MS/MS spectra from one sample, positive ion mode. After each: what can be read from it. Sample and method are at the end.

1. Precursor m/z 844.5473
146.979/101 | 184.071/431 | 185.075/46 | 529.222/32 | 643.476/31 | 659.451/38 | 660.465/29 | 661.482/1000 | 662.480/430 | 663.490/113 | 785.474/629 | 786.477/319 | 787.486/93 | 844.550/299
C46H80NNaO9P+ fits the precursor and fragments; [M+Na]+ of C46H80NO9P. Structure not assigned. Observed at 483 s.
Peaks: 146.979 = C2H5NaO4P+; 785.474 = C43H71NaO9P+ loss of C3H9N; 787.486 = C43H73NaO9P+ loss of C3H7N

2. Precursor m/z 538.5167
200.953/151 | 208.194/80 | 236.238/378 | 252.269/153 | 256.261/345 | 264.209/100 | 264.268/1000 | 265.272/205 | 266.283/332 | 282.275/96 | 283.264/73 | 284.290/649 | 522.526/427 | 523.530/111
Level 3: Cer 34:1;O2 | C34H67NO3 | [M+H]+. Observed at 572 s.
Peaks: 236.238 = C16H30N+; 252.269 = C17H34N+; 256.261 = C16H34NO+; 264.268 = C18H34N+; 266.283 = C18H36N+; 282.275 = C18H36NO+; 283.264 = C18H35O2+; 284.290 = C18H38NO+

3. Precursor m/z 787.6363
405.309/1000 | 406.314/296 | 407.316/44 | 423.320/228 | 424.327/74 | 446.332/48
Ion formula C54H84NaO2+; adduct and structure open. Likely class: Steroids and steroid derivatives. Observed at 543 s.

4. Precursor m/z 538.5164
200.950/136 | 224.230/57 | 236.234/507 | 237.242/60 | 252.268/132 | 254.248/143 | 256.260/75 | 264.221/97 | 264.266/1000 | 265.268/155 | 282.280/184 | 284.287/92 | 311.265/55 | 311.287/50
Lipid: Cer 34:1;O2 (C34H67NO3, [M+H]+). Observed at 570 s.
Peaks: 236.234 = C16H30N+; 252.268 = C17H34N+; 254.248 = C16H32NO+; 256.260 = C16H34NO+; 264.266 = C18H34N+

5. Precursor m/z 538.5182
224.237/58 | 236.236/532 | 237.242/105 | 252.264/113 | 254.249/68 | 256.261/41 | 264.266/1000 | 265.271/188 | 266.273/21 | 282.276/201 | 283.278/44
Lipid: Cer 34:1;O2 (C34H67NO3, [M+H]+). Observed at 563 s.
Peaks: 224.237 = C15H30N+; 236.236 = C16H30N+; 252.264 = C17H34N+; 254.249 = C16H32NO+; 256.261 = C16H34NO+; 264.266 = C18H34N+; 282.276 = C18H36NO+

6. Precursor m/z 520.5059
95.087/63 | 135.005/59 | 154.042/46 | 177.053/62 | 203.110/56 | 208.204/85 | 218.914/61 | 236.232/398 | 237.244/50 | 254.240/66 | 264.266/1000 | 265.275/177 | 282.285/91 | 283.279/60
[M+H-H2O]+ of Cer 34:1;O2, C34H67NO3 (rule-based lipid annotation). Observed at 565 s.
Peaks: 208.204 = C14H26N+; 236.232 = C16H30N+; 264.266 = C18H34N+

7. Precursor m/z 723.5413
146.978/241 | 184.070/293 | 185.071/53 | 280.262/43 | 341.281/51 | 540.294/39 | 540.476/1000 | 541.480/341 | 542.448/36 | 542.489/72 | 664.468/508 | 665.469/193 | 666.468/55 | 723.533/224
Ion C39H77N2NaO6P+, likely [M+Na]+ of C39H77N2O6P; structure open. Likely class: Sphingolipids. Observed at 485 s.
Peaks: 280.262 = C18H34NO+; 664.468 = C36H68NNaO6P+ loss of C3H9N; 723.533 = precursor

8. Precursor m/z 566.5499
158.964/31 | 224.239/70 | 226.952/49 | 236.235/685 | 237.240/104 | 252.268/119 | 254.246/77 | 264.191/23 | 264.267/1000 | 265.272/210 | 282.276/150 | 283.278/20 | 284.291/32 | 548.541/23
Fragments are those of a ceramide. Mass fits Cer 36:1;O2, C36H71NO3, as [M+H]+. Only the total of carbons and double bonds is known. Observed at 596 s.
Peaks: 236.235 = C16H30N+; 252.268 = C17H34N+; 254.246 = C16H32NO+; 264.267 = C18H34N+; 282.276 = C18H36NO+

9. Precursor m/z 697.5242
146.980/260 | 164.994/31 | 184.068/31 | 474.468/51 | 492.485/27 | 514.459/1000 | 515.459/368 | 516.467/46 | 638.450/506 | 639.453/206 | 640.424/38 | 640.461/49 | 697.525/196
Lipid SM 32:1;O2 (C37H75N2O6P, [M+Na]+); chains and positions are not fixed. Observed at 476 s.
Peaks: 474.468 = C32H60NO+; 638.450 = C34H66NNaO6P+ loss of C3H9N; 640.461 = C34H68NNaO6P+ loss of C3H7N; 697.525 = precursor

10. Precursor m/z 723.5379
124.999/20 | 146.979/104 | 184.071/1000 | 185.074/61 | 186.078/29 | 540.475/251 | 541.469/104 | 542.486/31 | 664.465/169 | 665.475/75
Ion formula C39H77N2NaO6P+; adduct and structure open. Observed at 493 s.
Peaks: 664.465 = C36H68NNaO6P+ loss of C3H9N; 665.475 = C37H71NaO6P+ loss of C2H6N2

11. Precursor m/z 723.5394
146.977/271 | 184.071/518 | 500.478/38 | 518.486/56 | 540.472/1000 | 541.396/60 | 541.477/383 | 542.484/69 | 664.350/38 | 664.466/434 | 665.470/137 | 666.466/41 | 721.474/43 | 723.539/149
Ion C39H77N2NaO6P+, likely [M+Na]+ of C39H77N2O6P; structure open. Likely class: Sphingolipids. Observed at 486 s.
Peaks: 664.466 = C36H68NNaO6P+ loss of C3H9N; 723.539 = precursor

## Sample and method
Source given for the study: animalia
Mass spectrometer: maXis
Preparation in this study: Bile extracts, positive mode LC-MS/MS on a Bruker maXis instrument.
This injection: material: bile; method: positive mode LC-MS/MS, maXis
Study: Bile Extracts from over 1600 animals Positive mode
Keywords: Bile Acids, Animals, Bile Salts
